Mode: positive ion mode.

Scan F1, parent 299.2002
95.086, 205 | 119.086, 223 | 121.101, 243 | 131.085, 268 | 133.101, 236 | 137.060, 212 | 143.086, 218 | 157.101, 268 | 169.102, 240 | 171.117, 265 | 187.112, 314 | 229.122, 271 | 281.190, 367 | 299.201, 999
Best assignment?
Composition C20H27O2+; not identified further. Eluted at 3.7 min.
Assigned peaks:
- m/z 95.086 C7H11+
- m/z 119.086 C9H11+ loss of C11H16O2
- m/z 121.101 C9H13+ loss of C11H14O2
- m/z 131.085 C10H11+ loss of C10H16O2
- m/z 133.101 C10H13+ loss of C10H14O2
- m/z 137.060 C8H9O2+ loss of C12H18
- m/z 143.086 C11H11+ loss of C9H16O2
- m/z 157.101 C12H13+ loss of C8H14O2
- m/z 169.102 C13H13+ loss of C7H14O2
- m/z 171.117 C13H15+ loss of C7H12O2
- m/z 187.112 C13H15O+ loss of C7H12O
- m/z 229.122 C15H17O2+ loss of C5H10
- m/z 281.190 C20H25O+ loss of H2O
- m/z 299.201 C20H27O2+ (precursor)

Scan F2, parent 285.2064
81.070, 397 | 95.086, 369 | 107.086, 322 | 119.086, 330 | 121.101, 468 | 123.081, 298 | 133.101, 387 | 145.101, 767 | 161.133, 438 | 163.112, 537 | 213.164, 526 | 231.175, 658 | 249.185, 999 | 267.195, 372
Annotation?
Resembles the [M+H-H2O]+ spectrum of FA 18:2;O3 (m/z 311.2217); the precursor differs by -C2H2. Ion formula C16H29O4+. The formula is firmer than the structure. Eluted at 3.8 min.
Assigned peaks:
- m/z 81.070 C6H9+
- m/z 95.086 C7H11+ loss of C9H18O4
- m/z 107.086 C8H11+ loss of C8H18O4
- m/z 119.086 C9H11+ loss of C7H18O4
- m/z 121.101 C9H13+ loss of C7H16O4
- m/z 123.081 C8H11O+ loss of C8H18O3
- m/z 133.101 C10H13+ loss of C6H16O4
- m/z 145.101 C11H13+ loss of C5H16O4
- m/z 213.164 C16H21+ loss of H8O4
- m/z 231.175 C16H23O+ loss of 3 H2O
- m/z 249.185 C16H25O2+ loss of 2 H2O
- m/z 267.195 C16H27O3+ loss of H2O

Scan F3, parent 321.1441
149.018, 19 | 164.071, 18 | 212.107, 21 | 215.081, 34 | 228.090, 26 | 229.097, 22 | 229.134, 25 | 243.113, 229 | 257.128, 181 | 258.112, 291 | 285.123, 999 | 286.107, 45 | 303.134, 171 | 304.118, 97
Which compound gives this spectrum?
C16H21N2O5+; most likely C16H20N2O5 as [M+H]+. No structure assigned. Eluted at 2.8 min.
Assigned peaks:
- m/z 243.113 C14H15N2O2+ loss of C2H6O3
- m/z 257.128 C15H17N2O2+ loss of CH2O2 + H2O
- m/z 258.112 C15H16NO3+ loss of CH5NO2
- m/z 285.123 C16H17N2O3+ loss of 2 H2O
- m/z 286.107 C16H16NO4+ loss of H2O + NH3
- m/z 303.134 C16H19N2O4+ loss of H2O
- m/z 304.118 C16H18NO5+ loss of NH3

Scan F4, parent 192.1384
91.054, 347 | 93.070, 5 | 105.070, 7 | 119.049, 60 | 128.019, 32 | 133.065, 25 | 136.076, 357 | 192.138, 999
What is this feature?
Composition C12H18NO+; not identified further. Eluted at 3.5 min.
Assigned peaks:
- m/z 91.054 C7H7+ loss of C5H11NO
- m/z 119.049 C8H7O+ loss of C4H11N
- m/z 133.065 C9H9O+ loss of C3H9N
- m/z 136.076 C8H10NO+ loss of C4H8
- m/z 192.138 C12H18NO+ (precursor)

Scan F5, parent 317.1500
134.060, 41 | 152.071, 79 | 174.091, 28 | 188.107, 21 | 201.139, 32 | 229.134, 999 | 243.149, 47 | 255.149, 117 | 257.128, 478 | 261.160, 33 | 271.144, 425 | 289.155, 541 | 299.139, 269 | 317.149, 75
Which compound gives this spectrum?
C17H21N2O4+; most likely C17H20N2O4 as [M+H]+. No structure assigned. Eluted at 3.2 min.
Assigned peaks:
- m/z 134.060 C8H8NO+ loss of C9H13NO3
- m/z 152.071 C8H10NO2+ loss of C9H11NO2
- m/z 229.134 C14H17N2O+ loss of C3H4O3
- m/z 243.149 C15H19N2O+ loss of C2H2O3
- m/z 255.149 C16H19N2O+ loss of CH2O3
- m/z 257.128 C15H17N2O2+ loss of C2H4O2
- m/z 271.144 C16H19N2O2+ loss of CH2O2
- m/z 289.155 C16H21N2O3+ loss of CO
- m/z 299.139 C17H19N2O3+ loss of H2O
- m/z 317.149 C17H21N2O4+ (precursor)
Possible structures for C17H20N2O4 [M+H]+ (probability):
- CCC1=C(C)C(=O)NC1=Cc1[nH]c(C=O)c(CCC(=O)O)c1C (in silico): 0.11
- CCC1=C(C)C(=Cc2[nH]c(C=O)c(CCC(=O)O)c2C)NC1=O (in silico): 0.05
- something else: 0.84

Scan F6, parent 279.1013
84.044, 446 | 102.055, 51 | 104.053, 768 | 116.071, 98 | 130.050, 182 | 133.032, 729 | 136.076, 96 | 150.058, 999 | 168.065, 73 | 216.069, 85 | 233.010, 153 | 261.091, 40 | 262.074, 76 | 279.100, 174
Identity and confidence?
[M+H]+ of gamma-Glutamylmethionine (C10H18N2O5S); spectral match. CSCCC(NC(=O)CCC(N)C(=O)O)C(=O)O. Eluted at 0.6 min.
Assigned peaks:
- m/z 84.044 C4H6NO+ loss of C6H13NO4S
- m/z 102.055 C4H8NO2+ loss of C6H11NO3S
- m/z 104.053 C4H10NS+ loss of C6H9NO5
- m/z 130.050 C5H8NO3+ loss of C5H11NO2S
- m/z 133.032 C5H9O2S+ loss of C5H10N2O3
- m/z 150.058 C5H12NO2S+ loss of C5H7NO3
- m/z 168.065 C8H10NO3+ loss of C2H9NO2S
- m/z 216.069 C9H14NO3S+ loss of CH5NO2
- m/z 261.091 C10H17N2O4S+ loss of H2O
- m/z 262.074 C10H16NO5S+ loss of NH3
- m/z 279.100 C10H19N2O5S+ (precursor)

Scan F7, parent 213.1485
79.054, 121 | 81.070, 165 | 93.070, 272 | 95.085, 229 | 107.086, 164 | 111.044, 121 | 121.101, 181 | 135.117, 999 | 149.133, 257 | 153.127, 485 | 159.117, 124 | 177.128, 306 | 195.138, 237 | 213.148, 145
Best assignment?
C12H21O3+; most likely C12H20O3 as [M+H]+. No structure assigned. Eluted at 3.0 min.
Assigned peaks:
- m/z 79.054 C6H7+ loss of C6H14O3
- m/z 81.070 C6H9+ loss of C6H12O3
- m/z 93.070 C7H9+ loss of C5H12O3
- m/z 95.085 C7H11+ loss of C5H10O3
- m/z 107.086 C8H11+ loss of C4H10O3
- m/z 111.044 C6H7O2+ loss of C6H14O
- m/z 121.101 C9H13+ loss of C3H8O3
- m/z 135.117 C10H15+ loss of C2H6O3
- m/z 149.133 C11H17+ loss of CH2O2 + H2O
- m/z 153.127 C10H17O+ loss of C2H4O2
- m/z 159.117 C12H15+ loss of 3 H2O
- m/z 177.128 C12H17O+ loss of 2 H2O
- m/z 195.138 C12H19O2+ loss of H2O
- m/z 213.148 C12H21O3+ (precursor)
Possible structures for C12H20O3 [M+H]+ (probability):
- Dihydrojasmonic Acid, CCCCCC1C(=O)CCC1CC(=O)O: 0.47
- something else: 0.53

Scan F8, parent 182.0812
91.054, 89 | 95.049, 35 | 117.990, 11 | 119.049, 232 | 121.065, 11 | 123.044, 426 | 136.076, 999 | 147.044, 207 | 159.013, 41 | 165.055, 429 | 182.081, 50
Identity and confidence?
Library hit: Tyrosine; C9H11NO3; [M+H]+; NC(Cc1ccc(O)cc1)C(=O)O. Stereochemistry is not determined. Eluted at 0.4 min.
Assigned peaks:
- m/z 91.054 C7H7+ loss of C2H5NO3
- m/z 95.049 C6H7O+ loss of C3H5NO2
- m/z 119.049 C8H7O+ loss of CH5NO2
- m/z 121.065 C8H9O+ loss of CH3NO2
- m/z 123.044 C7H7O2+ loss of C2H5NO
- m/z 136.076 C8H10NO+ loss of CH2O2
- m/z 147.044 C9H7O2+ loss of H2O + NH3
- m/z 165.055 C9H9O3+ loss of NH3
- m/z 182.081 C9H12NO3+ (precursor)

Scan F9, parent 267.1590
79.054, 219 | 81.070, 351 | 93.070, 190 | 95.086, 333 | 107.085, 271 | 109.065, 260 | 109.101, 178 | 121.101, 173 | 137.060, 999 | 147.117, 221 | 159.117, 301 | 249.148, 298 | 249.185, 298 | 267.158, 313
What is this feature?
Composition C15H23O4+; not identified further. Eluted at 3.6 min.
Assigned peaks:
- m/z 79.054 C6H7+ loss of C9H16O4
- m/z 81.070 C6H9+ loss of C9H14O4
- m/z 93.070 C7H9+ loss of C8H14O4
- m/z 95.086 C7H11+ loss of C8H12O4
- m/z 107.085 C8H11+ loss of C7H12O4
- m/z 109.065 C7H9O+ loss of C8H14O3
- m/z 109.101 C8H13+ loss of C7H10O4
- m/z 121.101 C9H13+ loss of C6H10O4
- m/z 137.060 C8H9O2+ loss of C7H14O2
- m/z 147.117 C11H15+ loss of C4H8O4
- m/z 159.117 C12H15+ loss of C3H8O4
- m/z 249.148 C15H21O3+ loss of H2O
- m/z 267.158 C15H23O4+ (precursor)

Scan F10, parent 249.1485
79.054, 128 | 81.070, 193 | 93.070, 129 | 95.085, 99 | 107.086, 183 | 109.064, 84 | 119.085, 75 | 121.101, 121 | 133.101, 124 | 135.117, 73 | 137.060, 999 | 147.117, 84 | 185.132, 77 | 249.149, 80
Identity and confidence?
Composition C15H21O3+; not identified further. Possibly an in-source product of F9. Eluted at 3.6 min.
Assigned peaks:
- m/z 79.054 C6H7+ loss of C9H14O3
- m/z 81.070 C6H9+ loss of C9H12O3
- m/z 93.070 C7H9+ loss of C8H12O3
- m/z 95.085 C7H11+ loss of C8H10O3
- m/z 107.086 C8H11+ loss of C7H10O3
- m/z 109.064 C7H9O+ loss of C8H12O2
- m/z 119.085 C9H11+ loss of C6H10O3
- m/z 121.101 C9H13+ loss of C6H8O3
- m/z 133.101 C10H13+ loss of C5H8O3
- m/z 135.117 C10H15+ loss of C5H6O3
- m/z 137.060 C8H9O2+ loss of C7H12O
- m/z 147.117 C11H15+ loss of C4H6O3
- m/z 185.132 C14H17+ loss of CH2O2 + H2O
- m/z 249.149 C15H21O3+ (precursor)

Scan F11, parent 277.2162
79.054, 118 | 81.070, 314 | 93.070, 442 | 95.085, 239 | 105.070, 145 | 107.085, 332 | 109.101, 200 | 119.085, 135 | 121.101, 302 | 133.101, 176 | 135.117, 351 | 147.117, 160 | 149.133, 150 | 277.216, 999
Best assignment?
Composition C18H29O2+; not identified further. Eluted at 3.6 min.
Assigned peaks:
- m/z 79.054 C6H7+ loss of C12H22O2
- m/z 81.070 C6H9+ loss of C12H20O2
- m/z 93.070 C7H9+ loss of C11H20O2
- m/z 95.085 C7H11+ loss of C11H18O2
- m/z 105.070 C8H9+ loss of C10H20O2
- m/z 107.085 C8H11+ loss of C10H18O2
- m/z 109.101 C8H13+ loss of C10H16O2
- m/z 119.085 C9H11+ loss of C9H18O2
- m/z 121.101 C9H13+ loss of C9H16O2
- m/z 133.101 C10H13+ loss of C8H16O2
- m/z 135.117 C10H15+ loss of C8H14O2
- m/z 147.117 C11H15+ loss of C7H14O2
- m/z 149.133 C11H17+ loss of C7H12O2
- m/z 277.216 C18H29O2+ (precursor)

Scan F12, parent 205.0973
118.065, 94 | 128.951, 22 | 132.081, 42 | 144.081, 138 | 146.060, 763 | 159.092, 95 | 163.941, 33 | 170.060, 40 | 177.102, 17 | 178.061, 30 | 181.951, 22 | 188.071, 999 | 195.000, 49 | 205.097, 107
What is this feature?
Putatively Tryptophan (C11H12N2O2, [M+H]+): NC(Cc1c[nH]c2ccccc12)C(=O)O Alternative with the same formula: O=C(O)CNCc1c[nH]c2ccccc12. Eluted at 1.0 min.
Assigned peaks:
- m/z 118.065 C8H8N+ loss of C3H5NO2
- m/z 132.081 C9H10N+ loss of C2H3NO2
- m/z 144.081 C10H10N+ loss of CH3NO2
- m/z 146.060 C9H8NO+ loss of C2H5NO
- m/z 159.092 C10H11N2+ loss of CH2O2
- m/z 170.060 C11H8NO+ loss of H2O + NH3
- m/z 188.071 C11H10NO2+ loss of NH3
- m/z 205.097 C11H13N2O2+ (precursor)

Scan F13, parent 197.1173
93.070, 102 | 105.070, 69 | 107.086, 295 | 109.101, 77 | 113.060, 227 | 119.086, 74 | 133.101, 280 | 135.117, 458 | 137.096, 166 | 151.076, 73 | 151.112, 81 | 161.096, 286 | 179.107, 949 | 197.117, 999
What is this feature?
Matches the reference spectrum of Loliolide. Formula C11H16O3, ion [M+H]+, structure CC1(C)CC(O)CC2(C)OC(=O)C=C12. Eluted at 2.7 min.
Assigned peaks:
- m/z 93.070 C7H9+ loss of C4H8O3
- m/z 105.070 C8H9+ loss of C3H8O3
- m/z 107.086 C8H11+ loss of C3H6O3
- m/z 109.101 C8H13+ loss of C3H4O3
- m/z 113.060 C6H9O2+ loss of C5H8O
- m/z 119.086 C9H11+ loss of C2H6O3
- m/z 133.101 C10H13+ loss of CH2O2 + H2O
- m/z 135.117 C10H15+ loss of CH2O3
- m/z 137.096 C9H13O+ loss of C2H4O2
- m/z 151.076 C9H11O2+ loss of C2H6O
- m/z 151.112 C10H15O+ loss of CH2O2
- m/z 161.096 C11H13O+ loss of 2 H2O
- m/z 179.107 C11H15O2+ loss of H2O
- m/z 197.117 C11H17O3+ (precursor)

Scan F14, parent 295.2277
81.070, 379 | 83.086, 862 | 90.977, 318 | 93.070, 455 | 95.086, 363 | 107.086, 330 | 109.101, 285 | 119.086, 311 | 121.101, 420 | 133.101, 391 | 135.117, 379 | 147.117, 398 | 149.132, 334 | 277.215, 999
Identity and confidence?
Composition C18H31O3+; not identified further. Eluted at 3.4 min.
Assigned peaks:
- m/z 81.070 C6H9+
- m/z 83.086 C6H11+
- m/z 93.070 C7H9+
- m/z 95.086 C7H11+
- m/z 107.086 C8H11+ loss of C10H20O3
- m/z 109.101 C8H13+ loss of C10H18O3
- m/z 119.086 C9H11+ loss of C9H20O3
- m/z 121.101 C9H13+ loss of C9H18O3
- m/z 133.101 C10H13+ loss of C8H18O3
- m/z 135.117 C10H15+ loss of C8H16O3
- m/z 147.117 C11H15+ loss of C7H16O3
- m/z 149.132 C11H17+ loss of C7H14O3
- m/z 277.215 C18H29O2+ loss of H2O

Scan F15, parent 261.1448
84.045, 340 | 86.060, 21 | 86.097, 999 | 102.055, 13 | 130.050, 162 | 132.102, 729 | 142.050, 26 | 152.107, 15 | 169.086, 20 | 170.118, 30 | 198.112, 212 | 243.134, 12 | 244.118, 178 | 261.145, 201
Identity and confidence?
Putatively gamma-Glutamylleucine (C11H20N2O5, [M+H]+): C(=O)(O)C(CC(C)C)NC(=O)CCC(N)C(=O)O Stereochemistry is not determined. Eluted at 1.0 min.
Assigned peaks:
- m/z 84.045 C4H6NO+ loss of C7H15NO4
- m/z 86.060 C4H8NO+ loss of C7H13NO4
- m/z 86.097 C5H12N+ loss of C6H9NO5
- m/z 102.055 C4H8NO2+ loss of C7H13NO3
- m/z 130.050 C5H8NO3+ loss of C6H13NO2
- m/z 132.102 C6H14NO2+ loss of C5H7NO3
- m/z 142.050 C6H8NO3+ loss of C5H13NO2
- m/z 152.107 C9H14NO+ loss of C2H7NO4
- m/z 169.086 C9H13O3+ loss of C2H8N2O2
- m/z 170.118 C9H16NO2+ loss of C2H5NO3
- m/z 198.112 C10H16NO3+ loss of CH5NO2
- m/z 243.134 C11H19N2O4+ loss of H2O
- m/z 244.118 C11H18NO5+ loss of NH3
- m/z 261.145 C11H21N2O5+ (precursor)

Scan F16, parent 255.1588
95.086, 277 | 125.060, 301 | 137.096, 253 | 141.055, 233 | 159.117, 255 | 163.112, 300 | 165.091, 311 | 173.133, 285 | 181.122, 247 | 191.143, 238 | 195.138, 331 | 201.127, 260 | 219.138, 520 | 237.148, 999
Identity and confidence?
Composition C14H23O4+; not identified further. Eluted at 3.4 min.
Assigned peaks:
- m/z 95.086 C7H11+ loss of C7H12O4
- m/z 125.060 C7H9O2+ loss of C7H14O2
- m/z 137.096 C9H13O+ loss of C5H10O3
- m/z 141.055 C7H9O3+ loss of C7H14O
- m/z 159.117 C12H15+ loss of C2H8O4
- m/z 163.112 C11H15O+ loss of C3H8O3
- m/z 165.091 C10H13O2+ loss of C4H10O2
- m/z 173.133 C13H17+ loss of CH6O4
- m/z 181.122 C11H17O2+ loss of C3H6O2
- m/z 191.143 C13H19O+ loss of CH2O2 + H2O
- m/z 195.138 C12H19O2+ loss of C2H4O2
- m/z 201.127 C14H17O+ loss of 3 H2O
- m/z 219.138 C14H19O2+ loss of 2 H2O
- m/z 237.148 C14H21O3+ loss of H2O

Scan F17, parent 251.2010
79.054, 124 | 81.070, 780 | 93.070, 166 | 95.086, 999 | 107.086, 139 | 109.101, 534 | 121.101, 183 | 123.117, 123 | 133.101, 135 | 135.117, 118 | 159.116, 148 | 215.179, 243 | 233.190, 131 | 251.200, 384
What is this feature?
Composition C16H27O2+; not identified further. Eluted at 3.5 min.
Assigned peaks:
- m/z 79.054 C6H7+ loss of C10H20O2
- m/z 81.070 C6H9+ loss of C10H18O2
- m/z 93.070 C7H9+ loss of C9H18O2
- m/z 95.086 C7H11+ loss of C9H16O2
- m/z 107.086 C8H11+ loss of C8H16O2
- m/z 109.101 C8H13+ loss of C8H14O2
- m/z 121.101 C9H13+ loss of C7H14O2
- m/z 123.117 C9H15+ loss of C7H12O2
- m/z 133.101 C10H13+ loss of C6H14O2
- m/z 135.117 C10H15+ loss of C6H12O2
- m/z 215.179 C16H23+ loss of 2 H2O
- m/z 233.190 C16H25O+ loss of H2O
- m/z 251.200 C16H27O2+ (precursor)

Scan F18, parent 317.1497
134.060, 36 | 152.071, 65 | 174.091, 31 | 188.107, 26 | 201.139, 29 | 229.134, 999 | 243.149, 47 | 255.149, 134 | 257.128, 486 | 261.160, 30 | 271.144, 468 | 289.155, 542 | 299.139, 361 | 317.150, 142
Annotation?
C17H21N2O4+; most likely C17H20N2O4 as [M+H]+. No structure assigned. Class: Tetrapyrroles and derivatives. Eluted at 3.5 min.
Assigned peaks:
- m/z 152.071 C8H10NO2+ loss of C9H11NO2
- m/z 229.134 C14H17N2O+ loss of C3H4O3
- m/z 243.149 C15H19N2O+ loss of C2H2O3
- m/z 255.149 C16H19N2O+ loss of CH2O3
- m/z 257.128 C15H17N2O2+ loss of C2H4O2
- m/z 271.144 C16H19N2O2+ loss of CH2O2
- m/z 289.155 C16H21N2O3+ loss of CO
- m/z 299.139 C17H19N2O3+ loss of H2O
- m/z 317.150 C17H21N2O4+ (precursor)
Possible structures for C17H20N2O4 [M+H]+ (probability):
- CCC1=C(C)C(=O)NC1=Cc1[nH]c(C=O)c(CCC(=O)O)c1C (in silico): 0.11
- CCC1=C(C)C(=Cc2[nH]c(C=O)c(CCC(=O)O)c2C)NC1=O (in silico): 0.05
- something else: 0.84

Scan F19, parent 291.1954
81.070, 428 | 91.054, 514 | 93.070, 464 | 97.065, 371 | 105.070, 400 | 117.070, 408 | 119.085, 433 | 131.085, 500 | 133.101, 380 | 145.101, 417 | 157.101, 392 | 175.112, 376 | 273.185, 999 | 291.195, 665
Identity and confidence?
Composition C18H27O3+; not identified further. Eluted at 3.6 min.
Assigned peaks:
- m/z 81.070 C6H9+
- m/z 91.054 C7H7+
- m/z 93.070 C7H9+ loss of C11H18O3
- m/z 97.065 C6H9O+ loss of C12H18O2
- m/z 105.070 C8H9+ loss of C10H18O3
- m/z 117.070 C9H9+ loss of C9H18O3
- m/z 119.085 C9H11+ loss of C9H16O3
- m/z 131.085 C10H11+ loss of C8H16O3
- m/z 133.101 C10H13+ loss of C8H14O3
- m/z 145.101 C11H13+ loss of C7H14O3
- m/z 157.101 C12H13+ loss of C6H14O3
- m/z 175.112 C12H15O+ loss of C6H12O2
- m/z 273.185 C18H25O2+ loss of H2O
- m/z 291.195 C18H27O3+ (precursor)

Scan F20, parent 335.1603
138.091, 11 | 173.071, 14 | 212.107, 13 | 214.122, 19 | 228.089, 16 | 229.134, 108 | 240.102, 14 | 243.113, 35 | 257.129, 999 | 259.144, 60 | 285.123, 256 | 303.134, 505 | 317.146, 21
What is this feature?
C17H23N2O5+; most likely C17H22N2O5 as [M+H]+. No structure assigned. Eluted at 3.1 min.
Assigned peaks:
- m/z 229.134 C14H17N2O+ loss of C3H6O4
- m/z 257.129 C15H17N2O2+ loss of C2H6O3
- m/z 259.144 C15H19N2O2+ loss of C2H4O3
- m/z 285.123 C16H17N2O3+ loss of CH6O2
- m/z 303.134 C16H19N2O4+ loss of CH4O

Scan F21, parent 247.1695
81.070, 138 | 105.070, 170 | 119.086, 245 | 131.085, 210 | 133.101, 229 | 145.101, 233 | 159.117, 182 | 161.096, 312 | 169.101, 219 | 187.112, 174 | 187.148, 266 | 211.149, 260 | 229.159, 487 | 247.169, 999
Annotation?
Composition C16H23O2+; not identified further. Eluted at 3.7 min.
Assigned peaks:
- m/z 81.070 C6H9+ loss of C10H14O2
- m/z 105.070 C8H9+ loss of C8H14O2
- m/z 119.086 C9H11+ loss of C7H12O2
- m/z 131.085 C10H11+ loss of C6H12O2
- m/z 133.101 C10H13+ loss of C6H10O2
- m/z 145.101 C11H13+ loss of C5H10O2
- m/z 159.117 C12H15+ loss of C4H8O2
- m/z 161.096 C11H13O+ loss of C5H10O
- m/z 169.101 C13H13+ loss of C3H10O2
- m/z 187.112 C13H15O+ loss of C3H8O
- m/z 187.148 C14H19+ loss of C2H4O2
- m/z 211.149 C16H19+ loss of 2 H2O
- m/z 229.159 C16H21O+ loss of H2O
- m/z 247.169 C16H23O2+ (precursor)

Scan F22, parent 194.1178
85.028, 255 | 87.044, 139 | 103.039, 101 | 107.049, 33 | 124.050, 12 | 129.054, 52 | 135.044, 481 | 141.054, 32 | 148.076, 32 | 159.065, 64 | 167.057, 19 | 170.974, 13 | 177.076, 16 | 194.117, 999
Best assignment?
Composition C11H16NO2+; not identified further. Eluted at 0.5 min.
Assigned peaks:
- m/z 85.028 C4H5O2+ loss of C7H11N
- m/z 87.044 C4H7O2+ loss of C7H9N
- m/z 107.049 C7H7O+ loss of C4H9NO
- m/z 135.044 C8H7O2+ loss of C3H9N
- m/z 148.076 C9H10NO+ loss of C2H6O
- m/z 194.117 C11H16NO2+ (precursor)

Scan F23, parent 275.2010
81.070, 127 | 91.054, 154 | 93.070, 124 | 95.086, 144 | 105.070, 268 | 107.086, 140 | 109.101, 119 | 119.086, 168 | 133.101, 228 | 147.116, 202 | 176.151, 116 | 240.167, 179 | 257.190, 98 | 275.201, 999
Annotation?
Composition C18H27O2+; not identified further. Class: Fatty Acyls. May be an in-source fragment. Eluted at 3.5 min.
Assigned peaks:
- m/z 81.070 C6H9+ loss of C12H18O2
- m/z 91.054 C7H7+ loss of C11H20O2
- m/z 93.070 C7H9+ loss of C11H18O2
- m/z 95.086 C7H11+ loss of C11H16O2
- m/z 105.070 C8H9+ loss of C10H18O2
- m/z 107.086 C8H11+ loss of C10H16O2
- m/z 109.101 C8H13+ loss of C10H14O2
- m/z 119.086 C9H11+ loss of C9H16O2
- m/z 133.101 C10H13+ loss of C8H14O2
- m/z 147.116 C11H15+ loss of C7H12O2
- m/z 257.190 C18H25O+ loss of H2O
- m/z 275.201 C18H27O2+ (precursor)

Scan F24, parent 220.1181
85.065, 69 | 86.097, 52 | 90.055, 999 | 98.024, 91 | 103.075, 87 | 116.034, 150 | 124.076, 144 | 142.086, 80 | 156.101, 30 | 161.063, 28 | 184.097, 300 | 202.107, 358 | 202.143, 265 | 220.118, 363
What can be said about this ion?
Neutral formula C9H17NO5 ([M+H]+); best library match pantothenic acid, SMILES CC(C)(CO)C(O)C(=O)NCCC(=O)O. Eluted at 0.6 min.
Assigned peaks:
- m/z 85.065 C5H9O+ loss of C4H9NO4
- m/z 86.097 C5H12N+ loss of C4H6O5
- m/z 90.055 C3H8NO2+ loss of C6H10O3
- m/z 98.024 C4H4NO2+ loss of C5H14O3
- m/z 103.075 C5H11O2+ loss of C4H7NO3
- m/z 116.034 C4H6NO3+ loss of C5H12O2
- m/z 124.076 C7H10NO+ loss of C2H8O4
- m/z 142.086 C7H12NO2+ loss of C2H6O3
- m/z 156.101 C8H14NO2+ loss of CH2O2 + H2O
- m/z 184.097 C9H14NO3+ loss of 2 H2O
- m/z 202.107 C9H16NO4+ loss of H2O
- m/z 220.118 C9H18NO5+ (precursor)

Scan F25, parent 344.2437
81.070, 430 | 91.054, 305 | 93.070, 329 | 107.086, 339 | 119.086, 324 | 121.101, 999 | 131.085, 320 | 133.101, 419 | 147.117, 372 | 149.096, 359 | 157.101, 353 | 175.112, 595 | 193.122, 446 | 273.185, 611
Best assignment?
C18H34NO5+; most likely C18H30O5 as [M+NH4]+. No structure assigned. Eluted at 3.4 min.
Assigned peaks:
- m/z 81.070 C6H9+
- m/z 91.054 C7H7+
- m/z 93.070 C7H9+
- m/z 107.086 C8H11+
- m/z 119.086 C9H11+
- m/z 121.101 C9H13+
- m/z 131.085 C10H11+
- m/z 133.101 C10H13+
- m/z 147.117 C11H15+ loss of C7H19NO5
- m/z 149.096 C10H13O+ loss of C8H21NO4
- m/z 157.101 C12H13+ loss of C6H21NO5
- m/z 175.112 C12H15O+ loss of C6H19NO4
- m/z 273.185 C18H25O2+ loss of H9NO3

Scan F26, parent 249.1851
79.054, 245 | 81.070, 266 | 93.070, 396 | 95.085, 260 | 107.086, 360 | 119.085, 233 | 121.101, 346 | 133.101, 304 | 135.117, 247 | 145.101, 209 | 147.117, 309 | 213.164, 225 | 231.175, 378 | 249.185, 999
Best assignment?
Composition C16H25O2+; not identified further. Eluted at 3.8 min.
Assigned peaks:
- m/z 79.054 C6H7+ loss of C10H18O2
- m/z 81.070 C6H9+ loss of C10H16O2
- m/z 93.070 C7H9+ loss of C9H16O2
- m/z 95.085 C7H11+ loss of C9H14O2
- m/z 107.086 C8H11+ loss of C8H14O2
- m/z 119.085 C9H11+ loss of C7H14O2
- m/z 121.101 C9H13+ loss of C7H12O2
- m/z 133.101 C10H13+ loss of C6H12O2
- m/z 135.117 C10H15+ loss of C6H10O2
- m/z 145.101 C11H13+ loss of C5H12O2
- m/z 147.117 C11H15+ loss of C5H10O2
- m/z 213.164 C16H21+ loss of 2 H2O
- m/z 231.175 C16H23O+ loss of H2O
- m/z 249.185 C16H25O2+ (precursor)

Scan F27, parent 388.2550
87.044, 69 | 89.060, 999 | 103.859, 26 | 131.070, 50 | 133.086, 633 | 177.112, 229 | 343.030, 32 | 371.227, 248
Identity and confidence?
Best structure, with high confidence: Octaethylene glycol, OCCOCCOCCOCCOCCOCCOCCOCCO (C16H34O9, [M+NH4]+). Eluted at 2.3 min.
Assigned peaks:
- m/z 87.044 C4H7O2+
- m/z 89.060 C4H9O2+
- m/z 131.070 C6H11O3+
- m/z 133.086 C6H13O3+
- m/z 177.112 C8H17O4+
- m/z 371.227 C16H35O9+ loss of NH3
Possible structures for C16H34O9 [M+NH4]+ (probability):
- Octaethylene glycol, OCCOCCOCCOCCOCCOCCOCCOCCO: 0.90
- something else: 0.10

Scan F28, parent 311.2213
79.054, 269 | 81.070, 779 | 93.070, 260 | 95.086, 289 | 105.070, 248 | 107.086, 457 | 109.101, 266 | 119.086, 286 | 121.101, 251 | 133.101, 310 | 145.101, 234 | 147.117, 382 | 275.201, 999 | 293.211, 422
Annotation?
Composition C18H31O4+; not identified further. Eluted at 3.6 min.
Assigned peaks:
- m/z 79.054 C6H7+
- m/z 81.070 C6H9+
- m/z 93.070 C7H9+
- m/z 95.086 C7H11+
- m/z 105.070 C8H9+
- m/z 107.086 C8H11+
- m/z 109.101 C8H13+
- m/z 119.086 C9H11+ loss of C9H20O4
- m/z 121.101 C9H13+ loss of C9H18O4
- m/z 133.101 C10H13+ loss of C8H18O4
- m/z 145.101 C11H13+ loss of C7H18O4
- m/z 147.117 C11H15+ loss of C7H16O4
- m/z 275.201 C18H27O2+ loss of 2 H2O
- m/z 293.211 C18H29O3+ loss of H2O

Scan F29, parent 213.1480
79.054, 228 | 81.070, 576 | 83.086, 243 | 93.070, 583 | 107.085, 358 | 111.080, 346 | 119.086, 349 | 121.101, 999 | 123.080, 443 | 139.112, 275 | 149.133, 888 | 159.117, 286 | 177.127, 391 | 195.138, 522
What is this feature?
Composition C12H21O3+; not identified further. Eluted at 3.7 min.
Assigned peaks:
- m/z 79.054 C6H7+ loss of C6H14O3
- m/z 81.070 C6H9+ loss of C6H12O3
- m/z 83.086 C6H11+ loss of C6H10O3
- m/z 93.070 C7H9+ loss of C5H12O3
- m/z 107.085 C8H11+ loss of C4H10O3
- m/z 111.080 C7H11O+ loss of C5H10O2
- m/z 119.086 C9H11+ loss of C3H10O3
- m/z 121.101 C9H13+ loss of C3H8O3
- m/z 123.080 C8H11O+ loss of C4H10O2
- m/z 139.112 C9H15O+ loss of C3H6O2
- m/z 149.133 C11H17+ loss of CH2O2 + H2O
- m/z 159.117 C12H15+ loss of 3 H2O
- m/z 177.127 C12H17O+ loss of 2 H2O
- m/z 195.138 C12H19O2+ loss of H2O

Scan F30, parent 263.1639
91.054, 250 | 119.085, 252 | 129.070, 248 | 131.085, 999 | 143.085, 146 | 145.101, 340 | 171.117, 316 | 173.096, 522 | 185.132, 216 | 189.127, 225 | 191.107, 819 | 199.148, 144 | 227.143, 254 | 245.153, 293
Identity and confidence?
Composition C16H23O3+; not identified further. Eluted at 3.6 min.
Assigned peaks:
- m/z 91.054 C7H7+ loss of C9H16O3
- m/z 119.085 C9H11+ loss of C7H12O3
- m/z 129.070 C10H9+ loss of C6H14O3
- m/z 131.085 C10H11+ loss of C6H12O3
- m/z 143.085 C11H11+ loss of C5H12O3
- m/z 145.101 C11H13+ loss of C5H10O3
- m/z 171.117 C13H15+ loss of C3H8O3
- m/z 173.096 C12H13O+ loss of C4H10O2
- m/z 185.132 C14H17+ loss of C2H6O3
- m/z 189.127 C13H17O+ loss of C3H6O2
- m/z 191.107 C12H15O2+ loss of C4H8O
- m/z 199.148 C15H19+ loss of CH2O2 + H2O
- m/z 227.143 C16H19O+ loss of 2 H2O
- m/z 245.153 C16H21O2+ loss of H2O
Possible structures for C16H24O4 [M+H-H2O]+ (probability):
- CCC(=O)C=CC1CCC(O)C1CC=CCCC(=O)O: 0.10
- something else: 0.90

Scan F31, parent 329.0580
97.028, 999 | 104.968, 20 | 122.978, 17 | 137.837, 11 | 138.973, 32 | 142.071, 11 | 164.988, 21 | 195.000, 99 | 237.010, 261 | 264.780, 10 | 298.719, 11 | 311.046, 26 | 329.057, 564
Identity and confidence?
Unknown. Eluted at 0.4 min.

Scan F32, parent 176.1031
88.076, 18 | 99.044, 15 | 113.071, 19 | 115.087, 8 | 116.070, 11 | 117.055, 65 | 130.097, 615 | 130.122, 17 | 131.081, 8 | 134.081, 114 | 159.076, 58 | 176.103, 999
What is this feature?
C6H14N3O3+; most likely C6H13N3O3 as [M+H]+. No structure assigned. Eluted at 0.3 min.
Assigned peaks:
- m/z 117.055 C5H9O3+ loss of CH5N3
- m/z 130.097 C5H12N3O+ loss of CH2O2
- m/z 134.081 C5H12NO3+ loss of CH2N2
- m/z 159.076 C6H11N2O3+ loss of NH3
- m/z 176.103 C6H14N3O3+ (precursor)
Possible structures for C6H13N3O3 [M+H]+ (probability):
- 5-Guanidino-2-hydroxypentanoic acid, N=C(N)NCCCC(O)C(=O)O: 0.25
- something else: 0.75

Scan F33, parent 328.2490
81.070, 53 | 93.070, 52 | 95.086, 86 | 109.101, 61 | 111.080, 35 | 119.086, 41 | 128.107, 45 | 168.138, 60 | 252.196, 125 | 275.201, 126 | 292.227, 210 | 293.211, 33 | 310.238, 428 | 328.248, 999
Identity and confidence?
Composition C18H34NO4+; not identified further. Eluted at 3.0 min.
Assigned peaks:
- m/z 81.070 C6H9+
- m/z 93.070 C7H9+
- m/z 95.086 C7H11+
- m/z 109.101 C8H13+
- m/z 111.080 C7H11O+
- m/z 119.086 C9H11+
- m/z 128.107 C7H14NO+
- m/z 168.138 C10H18NO+ loss of C8H16O3
- m/z 252.196 C15H26NO2+ loss of C3H8O2
- m/z 275.201 C18H27O2+ loss of 2 H2O + NH3
- m/z 292.227 C18H30NO2+ loss of 2 H2O
- m/z 293.211 C18H29O3+ loss of H2O + NH3
- m/z 310.238 C18H32NO3+ loss of H2O
- m/z 328.248 C18H34NO4+ (precursor)

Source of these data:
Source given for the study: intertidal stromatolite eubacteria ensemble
MS platform: Q Exactive
Preparation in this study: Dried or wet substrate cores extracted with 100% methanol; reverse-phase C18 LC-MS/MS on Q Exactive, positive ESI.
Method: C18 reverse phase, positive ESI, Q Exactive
Core depth: middle
Time: day 2
Setting: Middle of pool
Material: stromatolite substrate core
Extract: methanol (100%)
Dataset: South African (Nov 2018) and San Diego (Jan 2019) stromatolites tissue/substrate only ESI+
